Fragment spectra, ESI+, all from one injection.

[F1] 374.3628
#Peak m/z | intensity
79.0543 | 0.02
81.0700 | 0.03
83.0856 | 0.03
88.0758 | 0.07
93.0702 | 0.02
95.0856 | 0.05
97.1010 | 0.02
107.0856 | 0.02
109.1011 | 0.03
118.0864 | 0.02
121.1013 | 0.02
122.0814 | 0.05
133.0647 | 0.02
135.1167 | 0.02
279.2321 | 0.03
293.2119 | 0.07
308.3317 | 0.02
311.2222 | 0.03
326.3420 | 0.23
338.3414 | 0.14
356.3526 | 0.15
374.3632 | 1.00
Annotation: Likely formula C22H47NO3 ([M+H]+, ion C22H48NO3+). (p = 0.95). Retention 647 s.

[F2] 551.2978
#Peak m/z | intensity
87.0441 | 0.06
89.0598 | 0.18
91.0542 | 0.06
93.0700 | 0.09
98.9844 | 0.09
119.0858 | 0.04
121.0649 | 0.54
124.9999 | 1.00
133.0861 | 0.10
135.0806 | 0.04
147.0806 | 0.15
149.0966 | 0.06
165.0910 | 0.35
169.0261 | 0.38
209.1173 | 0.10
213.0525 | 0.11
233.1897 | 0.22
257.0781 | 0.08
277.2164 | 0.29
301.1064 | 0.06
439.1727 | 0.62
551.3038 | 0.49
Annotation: Likely formula C26H47O10P ([M+H]+, ion C26H48O10P+). (p = 0.94). Retention 591 s.
Chance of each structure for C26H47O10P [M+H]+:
- CC(C)(C)CC(C)(C)c1ccc(OCCOCCOCCOCCOCCOCCOP(=O)(O)O)cc1 (in silico): 15%
- none of these: 85%

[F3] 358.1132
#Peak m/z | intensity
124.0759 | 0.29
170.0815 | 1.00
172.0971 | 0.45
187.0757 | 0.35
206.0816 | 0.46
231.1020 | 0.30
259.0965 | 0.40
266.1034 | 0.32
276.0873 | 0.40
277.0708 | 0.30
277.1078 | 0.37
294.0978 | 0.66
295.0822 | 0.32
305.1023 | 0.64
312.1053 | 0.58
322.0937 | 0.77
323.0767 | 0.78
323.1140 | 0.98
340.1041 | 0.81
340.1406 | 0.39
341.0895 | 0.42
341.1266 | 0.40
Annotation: Composition C15H20NO9+; not identified further. (p = 0.99). Retention 129 s.

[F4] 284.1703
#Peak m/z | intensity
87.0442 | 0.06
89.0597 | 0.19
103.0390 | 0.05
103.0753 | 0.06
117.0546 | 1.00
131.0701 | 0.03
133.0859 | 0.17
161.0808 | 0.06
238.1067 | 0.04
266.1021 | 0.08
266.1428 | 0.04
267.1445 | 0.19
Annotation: Likely formula C11H22O7 ([M+NH4]+, ion C11H26NO7+). Class: Carboxylic acids and derivatives. (p = 0.99). Retention 207 s.

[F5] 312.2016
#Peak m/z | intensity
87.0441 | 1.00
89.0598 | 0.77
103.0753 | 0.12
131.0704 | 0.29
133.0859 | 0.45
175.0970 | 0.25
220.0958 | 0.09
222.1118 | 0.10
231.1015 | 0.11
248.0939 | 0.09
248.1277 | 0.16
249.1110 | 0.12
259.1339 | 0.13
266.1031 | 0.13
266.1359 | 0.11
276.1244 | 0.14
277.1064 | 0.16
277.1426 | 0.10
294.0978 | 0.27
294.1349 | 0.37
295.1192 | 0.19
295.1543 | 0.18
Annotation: Likely formula C13H26O7 ([M+NH4]+, ion C13H30NO7+). (p = 0.96). Retention 240 s.
Chance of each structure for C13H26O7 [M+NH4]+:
- COCCOCCOCCOCCOCCC(=O)OC: 10%
- none of these: 90%

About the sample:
Source given for the study: environmental samples
Instrument: Q Exactive
Run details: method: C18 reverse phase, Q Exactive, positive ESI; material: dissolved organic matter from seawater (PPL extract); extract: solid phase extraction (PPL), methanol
Title: Lab ETNP 2017 and 2018
Repository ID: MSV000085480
